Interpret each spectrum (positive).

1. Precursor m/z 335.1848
Masse 93.070, Int. 24 "C7H9+"
Masse 95.086, Int. 26 "C7H11+"
Masse 107.086, Int. 26 "C8H11+"
Masse 109.101, Int. 20 "C8H13+"
Masse 119.086, Int. 20 "C9H11+"
Masse 121.101, Int. 28 "C9H13+"
Masse 133.101, Int. 21 "C10H13+"
Masse 135.080, Int. 17 "C9H11O+"
Masse 145.101, Int. 20 "C11H13+"
Masse 171.116, Int. 23
Masse 187.112, Int. 18 "C13H15O+"
Masse 229.123, Int. 17 "C15H17O2+"
Masse 257.153, Int. 18 "C17H21O2+ (loss of C2H6O3)"
Masse 271.169, Int. 20 "C18H23O2+ (loss of CH2O2 + H2O)"
Masse 289.179, Int. 23
Masse 299.164, Int. 25 "C19H23O3+ (loss of 2 H2O)"
Masse 317.174, Int. 49 "C19H25O4+ (loss of H2O)"
Masse 335.184, Int. 100 "C19H27O5+ precursor"
Interpretation: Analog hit: Burrodin | C=C1C(=O)OC2CC(C)C3C(O)CC(=O)C3(C)CC12 | [M+H]+ | delta +70.0419 | +C4H6O. So [M+H]+ of C19H26O5. Treat the relationship as a lead only. tR 7.6 min.

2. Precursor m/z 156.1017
Masse 84.081, Int. 9 "C5H10N+ (loss of C3H4O2)"
Masse 96.045, Int. 3
Masse 110.060, Int. 8 "C6H8NO+ (loss of C2H6O)"
Masse 113.108, Int. 12
Masse 114.055, Int. 22 "C5H8NO2+ (loss of C3H6)"
Masse 114.092, Int. 3
Masse 126.921, Int. 3
Masse 128.071, Int. 94 "C6H10NO2+ (loss of C2H4)"
Masse 139.154, Int. 3
Masse 156.102, Int. 100 "C8H14NO2+ precursor"
Interpretation: Ion formula C8H14NO2+; adduct and structure open. tR 7.9 min.

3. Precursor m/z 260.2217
Masse 81.070, Int. 4 "C6H9+"
Masse 83.086, Int. 3
Masse 88.076, Int. 60 "C4H10NO+"
Masse 94.066, Int. 28 "C6H8N+"
Masse 95.086, Int. 6 "C7H11+"
Masse 99.044, Int. 10 "C5H7O2+"
Masse 106.087, Int. 100 "C4H12NO2+"
Masse 109.102, Int. 6 "C8H13+"
Masse 121.101, Int. 4 "C9H13+"
Masse 127.076, Int. 3
Masse 137.071, Int. 14
Masse 147.117, Int. 3
Masse 189.164, Int. 4
Masse 199.169, Int. 33 "C12H23O2+ (loss of C2H7NO)"
Masse 207.175, Int. 5 "C14H23O+ (loss of 2 H2O + NH3)"
Masse 215.146, Int. 6
Masse 219.149, Int. 81
Masse 242.211, Int. 4 "C14H28NO2+ (loss of H2O)"
Interpretation: C14H30NO3+; most likely C14H29NO3 as [M+H]+. No structure assigned. tR 8.3 min.
Ranked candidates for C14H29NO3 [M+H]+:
N,N-bis(2-hydroxyethyl)decanamide, CCCCCCCCCC(=O)N(CCO)CCO: 0.43
other: 0.57

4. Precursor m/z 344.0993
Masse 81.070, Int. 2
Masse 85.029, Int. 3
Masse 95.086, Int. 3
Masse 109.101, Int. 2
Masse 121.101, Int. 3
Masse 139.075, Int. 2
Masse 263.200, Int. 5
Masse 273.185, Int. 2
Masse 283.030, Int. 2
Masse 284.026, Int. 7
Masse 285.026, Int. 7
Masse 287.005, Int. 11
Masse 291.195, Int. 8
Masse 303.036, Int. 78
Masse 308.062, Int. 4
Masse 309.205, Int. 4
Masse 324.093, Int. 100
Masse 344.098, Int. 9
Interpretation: Unknown. tR 9.0 min.

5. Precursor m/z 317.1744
Masse 81.070, Int. 18 "C6H9+"
Masse 91.055, Int. 14 "C7H7+"
Masse 93.071, Int. 18 "C7H9+"
Masse 95.086, Int. 16 "C7H11+"
Masse 105.070, Int. 20 "C8H9+"
Masse 107.086, Int. 15 "C8H11+"
Masse 133.102, Int. 19 "C10H13+"
Masse 145.102, Int. 15 "C11H13+"
Masse 147.117, Int. 22 "C11H15+"
Masse 157.101, Int. 17 "C12H13+"
Masse 161.096, Int. 14 "C11H13O+"
Masse 171.117, Int. 17 "C13H15+"
Masse 175.112, Int. 24 "C12H15O+"
Masse 197.133, Int. 15 "C15H17+"
Masse 271.169, Int. 22 "C18H23O2+ (loss of CH2O2)"
Masse 299.165, Int. 27 "C19H23O3+ (loss of H2O)"
Masse 299.200, Int. 16
Masse 317.174, Int. 100 "C19H25O4+ precursor"
Interpretation: Ion formula C19H25O4+; adduct and structure open. tR 8.3 min.

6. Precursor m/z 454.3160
Masse 81.070, Int. 4 "C6H9+"
Masse 95.050, Int. 4
Masse 95.086, Int. 5 "C7H11+"
Masse 107.086, Int. 4 "C8H11+"
Masse 119.086, Int. 4 "C9H11+"
Masse 121.101, Int. 7 "C9H13+"
Masse 123.081, Int. 4
Masse 145.101, Int. 4 "C11H13+"
Masse 147.117, Int. 5 "C11H15+"
Masse 159.116, Int. 5 "C12H15+"
Masse 199.149, Int. 5 "C15H19+"
Masse 209.133, Int. 5 "C16H17+"
Masse 213.163, Int. 7 "C16H21+"
Masse 227.143, Int. 6 "C16H19O+"
Masse 227.180, Int. 4 "C17H23+"
Masse 319.241, Int. 6
Masse 355.263, Int. 100 "C24H35O2+ (loss of CH9NO4)"
Masse 373.273, Int. 31 "C24H37O3+ (loss of CH7NO3)"
Interpretation: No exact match. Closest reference: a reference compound, CC(CCC(=O)O)C1CCC2C3C(O)CC4CC(NCC(=O)O)CCC4(C)C3CC(O)C12C ([M+H]+ 466.3163), shifted by -12.0000 (-C). Ion C25H44NO6+, neutral C25H43NO6. The link is tentative. tR 9.0 min.

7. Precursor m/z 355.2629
Masse 79.055, Int. 13 "C6H7+"
Masse 81.070, Int. 14 "C6H9+"
Masse 93.070, Int. 16 "C7H9+"
Masse 95.086, Int. 15 "C7H11+"
Masse 105.070, Int. 17 "C8H9+"
Masse 107.086, Int. 22 "C8H11+"
Masse 119.086, Int. 21 "C9H11+"
Masse 133.101, Int. 14 "C10H13+"
Masse 145.101, Int. 26 "C11H13+"
Masse 147.117, Int. 18 "C11H15+"
Masse 159.117, Int. 15 "C12H15+"
Masse 173.132, Int. 13
Masse 213.164, Int. 20 "C16H21+"
Masse 245.154, Int. 13 "C16H21O2+"
Masse 274.188, Int. 21
Masse 274.223, Int. 14
Masse 320.195, Int. 16
Masse 355.263, Int. 100 "C24H35O2+ precursor"
Interpretation: Ion formula C24H35O2+; adduct and structure open. Class: Steroids and steroid derivatives. tR 8.8 min.

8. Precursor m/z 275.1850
Masse 83.050, Int. 9 "C5H7O+"
Masse 88.076, Int. 3
Masse 89.080, Int. 1
Masse 97.065, Int. 5 "C6H9O+"
Masse 101.060, Int. 4 "C5H9O2+"
Masse 102.092, Int. 1
Masse 106.087, Int. 3
Masse 111.044, Int. 37 "C6H7O2+"
Masse 115.076, Int. 100 "C6H11O2+"
Masse 129.055, Int. 26 "C6H9O3+"
Masse 143.070, Int. 19 "C7H11O3+"
Masse 147.065, Int. 3
Masse 161.081, Int. 17 "C7H13O4+"
Masse 215.128, Int. 1
Masse 229.141, Int. 3
Masse 257.267, Int. 4
Masse 261.134, Int. 2
Interpretation: C14H27O5+; most likely C14H26O5 as [M+H]+. No structure assigned. tR 8.6 min.

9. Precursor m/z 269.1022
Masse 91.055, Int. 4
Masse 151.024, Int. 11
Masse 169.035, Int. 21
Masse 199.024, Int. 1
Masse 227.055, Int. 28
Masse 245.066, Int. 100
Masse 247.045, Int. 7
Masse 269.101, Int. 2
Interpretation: No annotation. tR 9.0 min.

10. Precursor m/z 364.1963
Masse 83.050, Int. 2
Masse 101.060, Int. 100 "C5H9O2+"
Masse 111.044, Int. 15 "C6H7O2+"
Masse 129.055, Int. 13 "C6H9O3+"
Masse 147.065, Int. 6 "C6H11O4+"
Masse 229.107, Int. 5 "C11H17O5+"
Masse 247.117, Int. 19 "C11H19O6+"
Masse 347.174, Int. 1
Interpretation: C16H30NO8+; most likely C16H26O8 as [M+NH4]+. No structure assigned. tR 8.8 min.
Ranked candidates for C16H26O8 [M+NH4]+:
6-[4-(5-carboxypentanoyloxy)butoxy]-6-oxohexanoic acid, O=C(O)CCCCC(=O)OCCCCOC(=O)CCCCC(=O)O: 0.11
O=C(O)CCCCOC(=O)CCCCC(=O)OCCCCC(=O)O (in silico): 0.05
other: 0.84

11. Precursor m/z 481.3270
Masse 76.040, Int. 8 "C2H6NO2+"
Masse 95.086, Int. 8 "C7H11+"
Masse 100.112, Int. 16 "C6H14N+"
Masse 107.086, Int. 7 "C8H11+"
Masse 199.149, Int. 8 "C15H19+"
Masse 209.133, Int. 10 "C16H17+"
Masse 227.142, Int. 18
Masse 235.148, Int. 16 "C18H19+"
Masse 253.159, Int. 12 "C18H21O+"
Masse 317.226, Int. 26 "C24H29+"
Masse 328.191, Int. 8
Masse 335.237, Int. 100 "C24H31O+"
Masse 353.247, Int. 10 "C24H33O2+"
Masse 410.269, Int. 46 "C26H36NO3+ (loss of H9NO3)"
Masse 428.219, Int. 7
Masse 428.279, Int. 72 "C26H38NO4+ (loss of 2 H2O + NH3)"
Masse 446.289, Int. 12
Masse 464.301, Int. 16 "C26H42NO6+ (loss of NH3)"
Interpretation: Ion formula C26H45N2O6+; adduct and structure open. Class: Steroids and steroid derivatives. tR 7.6 min.

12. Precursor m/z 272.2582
Masse 81.070, Int. 2 "C6H9+"
Masse 83.086, Int. 2 "C6H11+"
Masse 95.086, Int. 4 "C7H11+"
Masse 104.071, Int. 18 "C4H10NO2+"
Masse 109.102, Int. 4 "C8H13+"
Masse 133.101, Int. 2 "C10H13+"
Masse 175.148, Int. 3
Masse 193.159, Int. 2
Masse 195.139, Int. 3
Masse 199.096, Int. 5
Masse 210.185, Int. 8 "C13H24NO+ (loss of C3H10O)"
Masse 212.237, Int. 2 "C14H30N+ (loss of C2H4O2)"
Masse 228.196, Int. 4 "C13H26NO2+ (loss of C3H8)"
Masse 231.135, Int. 3
Masse 237.185, Int. 4
Masse 254.248, Int. 4 "C16H32NO+ (loss of H2O)"
Masse 255.196, Int. 5
Masse 272.259, Int. 100 "C16H34NO2+ precursor"
Interpretation: Ion formula C16H34NO2+; adduct and structure open. tR 9.1 min.

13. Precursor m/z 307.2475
Masse 93.070, Int. 43 "C7H9+"
Masse 95.086, Int. 52 "C7H11+"
Masse 105.070, Int. 38 "C8H9+"
Masse 107.086, Int. 47 "C8H11+"
Masse 109.065, Int. 38 "C7H9O+"
Masse 109.102, Int. 44 "C8H13+"
Masse 115.112, Int. 79 "C7H15O+"
Masse 117.091, Int. 87 "C6H13O2+"
Masse 119.086, Int. 52 "C9H11+"
Masse 121.101, Int. 45 "C9H13+"
Masse 133.101, Int. 37 "C10H13+"
Masse 159.117, Int. 38 "C12H15+"
Masse 171.117, Int. 40
Masse 173.153, Int. 100 "C10H21O2+"
Masse 179.107, Int. 55
Masse 243.175, Int. 41
Masse 271.169, Int. 40
Masse 289.180, Int. 95
Interpretation: C16H35O5+; most likely C16H34O5 as [M+H]+. No structure assigned. Class: Organooxygen compounds. tR 9.1 min.
Ranked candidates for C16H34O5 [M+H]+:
CCCCOCC(C)OCC(C)OCC(C)OCC(C)O: 0.09
2-[2-[2-(2-butoxypropoxy)propoxy]propoxy]propan-1-ol, CCCCOC(C)COC(C)COC(C)COC(C)CO: 0.03
other: 0.88

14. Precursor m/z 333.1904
Masse 81.071, Int. 3
Masse 83.050, Int. 7 "C5H7O+"
Masse 95.086, Int. 4 "C7H11+"
Masse 101.060, Int. 100 "C5H9O2+"
Masse 107.085, Int. 4
Masse 111.044, Int. 27 "C6H7O2+"
Masse 121.101, Int. 3
Masse 129.055, Int. 26 "C6H9O3+"
Masse 147.065, Int. 15 "C6H11O4+"
Masse 159.117, Int. 3
Masse 215.127, Int. 15 "C11H19O4+"
Masse 217.097, Int. 6
Masse 247.118, Int. 7 "C11H19O6+ (loss of C5H10O)"
Masse 251.182, Int. 3
Masse 269.190, Int. 3
Masse 287.164, Int. 3
Masse 287.200, Int. 3
Masse 315.183, Int. 12
Interpretation: C16H29O7+; most likely C16H28O7 as [M+H]+. No structure assigned. tR 8.1 min.

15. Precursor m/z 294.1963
Masse 91.054, Int. 4 "C7H7+"
Masse 93.070, Int. 4 "C7H9+"
Masse 94.066, Int. 8 "C6H8N+"
Masse 100.112, Int. 6 "C6H14N+"
Masse 119.061, Int. 17 "C7H7N2+"
Masse 119.085, Int. 5 "C9H11+"
Masse 121.065, Int. 8
Masse 135.080, Int. 4 "C7H9N3+•"
Masse 147.080, Int. 13
Masse 150.958, Int. 4
Masse 159.080, Int. 10
Masse 195.092, Int. 9 "C13H11N2+ (loss of C6H13N)"
Masse 201.126, Int. 10 "C12H15N3+•"
Masse 212.118, Int. 22 "C13H14N3+ (loss of C6H10)"
Masse 231.138, Int. 4
Masse 259.133, Int. 5
Masse 277.143, Int. 6
Masse 294.197, Int. 100 "C19H24N3+ precursor"
Interpretation: C19H24N3+; most likely C19H23N3 as [M+H]+. No structure assigned. Class: Benzene and substituted derivatives. tR 7.6 min.
Ranked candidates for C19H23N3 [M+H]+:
2-cyclohexyl-1,3-diphenylguanidine, c1ccc(NC(=NC2CCCCC2)Nc2ccccc2)cc1: 0.26
other: 0.74

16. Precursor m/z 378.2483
Masse 83.050, Int. 4 "C5H7O+"
Masse 97.065, Int. 2
Masse 101.060, Int. 7 "C5H9O2+"
Masse 111.044, Int. 27 "C6H7O2+"
Masse 115.076, Int. 6 "C6H11O2+"
Masse 129.055, Int. 16 "C6H9O3+"
Masse 143.070, Int. 12 "C7H11O3+"
Masse 147.065, Int. 5 "C6H11O4+"
Masse 157.101, Int. 1
Masse 161.081, Int. 9 "C7H13O4+"
Masse 183.101, Int. 1
Masse 201.112, Int. 98 "C10H17O4+"
Masse 215.128, Int. 100 "C11H19O4+"
Masse 233.137, Int. 2
Masse 343.153, Int. 1
Masse 343.190, Int. 2
Masse 361.161, Int. 2
Masse 361.201, Int. 1
Interpretation: C18H36NO7+; most likely C18H32O7 as [M+NH4]+. No structure assigned. tR 8.1 min.

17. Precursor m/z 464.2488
Masse 83.050, Int. 5 "C5H7O+"
Masse 89.060, Int. 5 "C4H9O2+"
Masse 93.070, Int. 2
Masse 101.060, Int. 100 "C5H9O2+"
Masse 107.086, Int. 2
Masse 111.044, Int. 32 "C6H7O2+"
Masse 129.055, Int. 32 "C6H9O3+"
Masse 133.086, Int. 4
Masse 147.065, Int. 14 "C6H11O4+"
Masse 183.101, Int. 11 "C10H15O3+"
Masse 201.112, Int. 26 "C10H17O4+"
Masse 211.096, Int. 2
Masse 229.107, Int. 9 "C11H17O5+"
Masse 247.117, Int. 36 "C11H19O6+"
Masse 301.164, Int. 24 "C15H25O6+"
Masse 319.175, Int. 2
Masse 429.218, Int. 3
Masse 447.223, Int. 2
Interpretation: C21H38NO10+; most likely C21H34O10 as [M+NH4]+. No structure assigned. Class: Carboxylic acids and derivatives. tR 8.8 min.

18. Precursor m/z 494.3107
Masse 76.040, Int. 12 "C2H6NO2+"
Masse 107.086, Int. 4 "C8H11+"
Masse 158.081, Int. 12 "C7H12NO3+"
Masse 159.117, Int. 7 "C12H15+"
Masse 185.132, Int. 4 "C14H17+"
Masse 199.148, Int. 8 "C15H19+"
Masse 209.132, Int. 18 "C16H17+"
Masse 211.148, Int. 7 "C16H19+"
Masse 213.164, Int. 15 "C16H21+"
Masse 223.148, Int. 5 "C17H19+"
Masse 225.164, Int. 6 "C17H21+"
Masse 227.143, Int. 14 "C16H19O+"
Masse 227.179, Int. 9
Masse 241.195, Int. 6 "C18H25+"
Masse 319.242, Int. 32 "C24H31+"
Masse 337.252, Int. 55 "C24H33O+"
Masse 412.284, Int. 100 "C26H38NO3+ (loss of CH6O4)"
Masse 430.295, Int. 19 "C26H40NO4+ (loss of CH2O2 + H2O)"
Interpretation: Ion formula C27H44NO7+; adduct and structure open. Class: Steroids and steroid derivatives. tR 7.9 min.

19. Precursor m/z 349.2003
Masse 93.070, Int. 10 "C7H9+"
Masse 95.086, Int. 14 "C7H11+"
Masse 107.086, Int. 11 "C8H11+"
Masse 109.101, Int. 11 "C8H13+"
Masse 119.086, Int. 13 "C9H11+"
Masse 121.101, Int. 10 "C9H13+"
Masse 131.085, Int. 11 "C10H11+"
Masse 133.101, Int. 9 "C10H13+"
Masse 145.101, Int. 12 "C11H13+"
Masse 151.076, Int. 20 "C9H11O2+"
Masse 157.100, Int. 11 "C12H13+"
Masse 171.117, Int. 12 "C13H15+"
Masse 271.169, Int. 9 "C18H23O2+ (loss of C2H6O3)"
Masse 285.185, Int. 18 "C19H25O2+ (loss of CH2O2 + H2O)"
Masse 303.196, Int. 12 "C19H27O3+ (loss of CH2O2)"
Masse 313.179, Int. 16 "C20H25O3+ (loss of 2 H2O)"
Masse 331.190, Int. 25 "C20H27O4+ (loss of H2O)"
Masse 349.200, Int. 100 "C20H29O5+ precursor"
Interpretation: C20H29O5+; most likely C20H28O5 as [M+H]+. No structure assigned. tR 7.9 min.

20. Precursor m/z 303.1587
Masse 81.070, Int. 14 "C6H9+"
Masse 119.086, Int. 11 "C9H11+"
Masse 121.101, Int. 11 "C9H13+"
Masse 145.102, Int. 10 "C11H13+"
Masse 157.101, Int. 11 "C12H13+"
Masse 159.081, Int. 11 "C11H11O+"
Masse 161.096, Int. 10 "C11H13O+"
Masse 187.075, Int. 13 "C12H11O2+"
Masse 201.128, Int. 11 "C14H17O+"
Masse 225.128, Int. 10 "C16H17O+ (loss of C2H6O3)"
Masse 239.143, Int. 11 "C17H19O+ (loss of CH2O2 + H2O)"
Masse 243.137, Int. 16 "C16H19O2+ (loss of C2H4O2)"
Masse 247.096, Int. 29 "C14H15O4+ (loss of C4H8)"
Masse 257.153, Int. 18 "C17H21O2+ (loss of CH2O2)"
Masse 267.138, Int. 17 "C18H19O2+ (loss of 2 H2O)"
Masse 285.149, Int. 54 "C18H21O3+ (loss of H2O)"
Masse 285.185, Int. 13
Masse 303.158, Int. 100 "C18H23O4+ precursor"
Interpretation: Ion formula C18H23O4+; adduct and structure open. tR 7.6 min.

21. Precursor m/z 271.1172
Masse 81.070, Int. 3
Masse 83.086, Int. 3
Masse 93.070, Int. 2
Masse 95.086, Int. 3
Masse 105.070, Int. 5 "C8H9+"
Masse 107.086, Int. 3
Masse 109.101, Int. 3
Masse 119.086, Int. 3
Masse 121.102, Int. 3
Masse 123.080, Int. 7 "C8H11O+"
Masse 131.034, Int. 3
Masse 133.065, Int. 11 "C9H9O+"
Masse 151.076, Int. 6 "C9H11O2+"
Masse 161.060, Int. 19 "C10H9O2+"
Masse 179.070, Int. 6 "C10H11O3+ (loss of C3H8O3)"
Masse 193.086, Int. 2
Masse 235.169, Int. 2
Masse 239.091, Int. 100 "C12H15O5+ (loss of CH4O)"
Interpretation: C13H19O6+; most likely C13H18O6 as [M+H]+. No structure assigned. tR 8.2 min.

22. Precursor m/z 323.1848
Masse 93.070, Int. 26 "C7H9+"
Masse 95.086, Int. 26 "C7H11+"
Masse 105.070, Int. 25 "C8H9+"
Masse 107.086, Int. 33 "C8H11+"
Masse 109.065, Int. 30 "C7H9O+"
Masse 119.085, Int. 27 "C9H11+"
Masse 121.102, Int. 22 "C9H13+"
Masse 123.081, Int. 20 "C8H11O+"
Masse 133.101, Int. 24 "C10H13+"
Masse 135.080, Int. 22 "C9H11O+"
Masse 147.117, Int. 21 "C11H15+"
Masse 157.101, Int. 23 "C12H13+"
Masse 159.117, Int. 29 "C12H15+"
Masse 245.153, Int. 21 "C16H21O2+ (loss of C2H6O3)"
Masse 259.168, Int. 32
Masse 287.164, Int. 38 "C18H23O3+ (loss of 2 H2O)"
Masse 305.175, Int. 46 "C18H25O4+ (loss of H2O)"
Masse 323.184, Int. 100 "C18H27O5+ precursor"
Interpretation: C18H27O5+; most likely C18H26O5 as [M+H]+. No structure assigned. tR 7.6 min.

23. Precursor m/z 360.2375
Masse 85.102, Int. 21 "C6H13+"
Masse 93.071, Int. 8 "C7H9+"
Masse 95.050, Int. 6 "C6H7O+"
Masse 95.086, Int. 12 "C7H11+"
Masse 97.065, Int. 10 "C6H9O+"
Masse 101.060, Int. 7 "C5H9O2+"
Masse 109.101, Int. 11 "C8H13+"
Masse 111.044, Int. 17 "C6H7O2+"
Masse 123.080, Int. 6 "C8H11O+"
Masse 129.055, Int. 11 "C6H9O3+"
Masse 146.081, Int. 11 "C6H12NO3+"
Masse 147.065, Int. 24 "C6H11O4+"
Masse 164.091, Int. 46 "C6H14NO4+"
Masse 173.097, Int. 6 "C12H13O+"
Masse 185.028, Int. 8
Masse 192.087, Int. 100 "C7H14NO5+"
Masse 215.128, Int. 15 "C11H19O4+"
Masse 257.229, Int. 6
Interpretation: C18H34NO6+; most likely C18H33NO6 as [M+H]+. No structure assigned. tR 8.4 min.

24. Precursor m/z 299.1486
Masse 121.101, Int. 10 "C9H13+"
Masse 133.101, Int. 15 "C10H13+"
Masse 137.097, Int. 10 "C9H13O+"
Masse 145.101, Int. 34 "C11H13+"
Masse 149.096, Int. 35 "C10H13O+"
Masse 161.096, Int. 28 "C11H13O+"
Masse 163.112, Int. 15 "C11H15O+"
Masse 165.091, Int. 100 "C10H13O2+"
Masse 189.091, Int. 54 "C12H13O2+"
Masse 191.106, Int. 16 "C12H15O2+"
Masse 205.122, Int. 56 "C13H17O2+ (loss of C2H6O4)"
Masse 207.101, Int. 13
Masse 221.117, Int. 54 "C13H17O3+ (loss of C2H6O3)"
Masse 223.132, Int. 13
Masse 225.112, Int. 37 "C12H17O4+ (loss of C3H6O2)"
Masse 235.096, Int. 36 "C13H15O4+ (loss of C2H8O2)"
Masse 249.112, Int. 29 "C14H17O4+ (loss of CH6O2)"
Masse 267.123, Int. 22 "C14H19O5+ (loss of CH4O)"
Interpretation: C15H23O6+; most likely C15H22O6 as [M+H]+. No structure assigned. tR 8.5 min.

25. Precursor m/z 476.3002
Masse 76.040, Int. 16 "C2H6NO2+"
Masse 107.086, Int. 8 "C8H11+"
Masse 145.101, Int. 7 "C11H13+"
Masse 147.117, Int. 5 "C11H15+"
Masse 157.101, Int. 7 "C12H13+"
Masse 158.081, Int. 13 "C7H12NO3+"
Masse 159.117, Int. 10 "C12H15+"
Masse 199.148, Int. 10 "C15H19+"
Masse 209.132, Int. 29 "C16H17+"
Masse 211.148, Int. 10 "C16H19+"
Masse 213.164, Int. 15 "C16H21+"
Masse 223.148, Int. 6 "C17H19+"
Masse 225.163, Int. 7 "C17H21+"
Masse 227.143, Int. 20 "C16H19O+"
Masse 227.178, Int. 9
Masse 319.242, Int. 41 "C24H31+"
Masse 337.252, Int. 65 "C24H33O+"
Masse 412.284, Int. 100 "C26H38NO3+ (loss of CH2O2 + H2O)"
Interpretation: Ion formula C27H42NO6+; adduct and structure open. Class: Steroids and steroid derivatives. tR 8.8 min.

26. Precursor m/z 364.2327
Masse 83.050, Int. 3
Masse 101.060, Int. 9 "C5H9O2+"
Masse 111.044, Int. 13 "C6H7O2+"
Masse 115.076, Int. 100 "C6H11O2+"
Masse 129.055, Int. 14 "C6H9O3+"
Masse 147.065, Int. 11 "C6H11O4+"
Masse 179.107, Int. 1
Masse 197.117, Int. 2
Masse 197.133, Int. 1
Masse 215.128, Int. 31 "C11H19O4+"
Masse 243.123, Int. 1
Masse 255.175, Int. 2
Masse 261.133, Int. 11 "C12H21O6+"
Masse 283.170, Int. 1
Masse 301.202, Int. 2
Masse 329.197, Int. 24 "C17H29O6+ (loss of H2O + NH3)"
Masse 347.207, Int. 2
Interpretation: C17H34NO7+; most likely C17H30O7 as [M+NH4]+. No structure assigned. tR 8.9 min.

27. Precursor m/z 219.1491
Masse 83.086, Int. 6 "C6H11+"
Masse 94.066, Int. 79 "C6H8N+"
Masse 95.050, Int. 2
Masse 100.112, Int. 6 "C6H14N+"
Masse 120.045, Int. 2
Masse 137.071, Int. 42 "C7H9N2O+ (loss of C6H10)"
Masse 219.149, Int. 100 "C13H19N2O+ precursor"
Interpretation: Ion formula C13H19N2O+; adduct and structure open. Class: Benzene and substituted derivatives. tR 8.4 min.

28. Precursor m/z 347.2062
Masse 80.948, Int. 2
Masse 83.050, Int. 4
Masse 95.086, Int. 2
Masse 101.060, Int. 11 "C5H9O2+"
Masse 109.102, Int. 2
Masse 111.044, Int. 16 "C6H7O2+"
Masse 115.076, Int. 100 "C6H11O2+"
Masse 129.055, Int. 15 "C6H9O3+"
Masse 133.101, Int. 2
Masse 147.065, Int. 12 "C6H11O4+"
Masse 159.117, Int. 2
Masse 215.128, Int. 20 "C11H19O4+"
Masse 220.105, Int. 3
Masse 234.157, Int. 2
Masse 261.133, Int. 4
Masse 294.214, Int. 2
Masse 298.137, Int. 6
Masse 329.199, Int. 9
Interpretation: C17H31O7+; most likely C17H30O7 as [M+H]+. No structure assigned. tR 8.9 min.

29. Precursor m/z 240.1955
Masse 81.070, Int. 23 "C6H9+"
Masse 83.086, Int. 13 "C6H11+"
Masse 93.070, Int. 12 "C7H9+"
Masse 95.086, Int. 43 "C7H11+"
Masse 97.102, Int. 14 "C7H13+"
Masse 100.113, Int. 12 "C6H14N+"
Masse 107.086, Int. 15 "C8H11+"
Masse 109.101, Int. 12 "C8H13+"
Masse 121.101, Int. 25 "C9H13+"
Masse 124.112, Int. 9 "C8H14N+"
Masse 135.117, Int. 11 "C10H15+"
Masse 138.128, Int. 13 "C9H16N+"
Masse 177.164, Int. 23 "C13H21+ (loss of CH5NO2)"
Masse 187.148, Int. 14 "C14H19+ (loss of 2 H2O + NH3)"
Masse 194.190, Int. 59 "C13H24N+ (loss of CH2O2)"
Masse 195.174, Int. 9 "C13H23O+ (loss of CH3NO)"
Masse 222.185, Int. 13 "C14H24NO+ (loss of H2O)"
Masse 240.196, Int. 100 "C14H26NO2+ precursor"
Interpretation: Ion formula C14H26NO2+; adduct and structure open. tR 8.1 min.

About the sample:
Source given for the study: environmental samples
MS platform: Q Exactive
Extract: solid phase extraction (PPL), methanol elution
Depth (m): 10
Material: seawater dissolved organic matter
Method: C18 reverse phase, Q Exactive
Setting: reef
Dataset: DOM samples from Aruba 2019
Keywords: dissolved organic matter
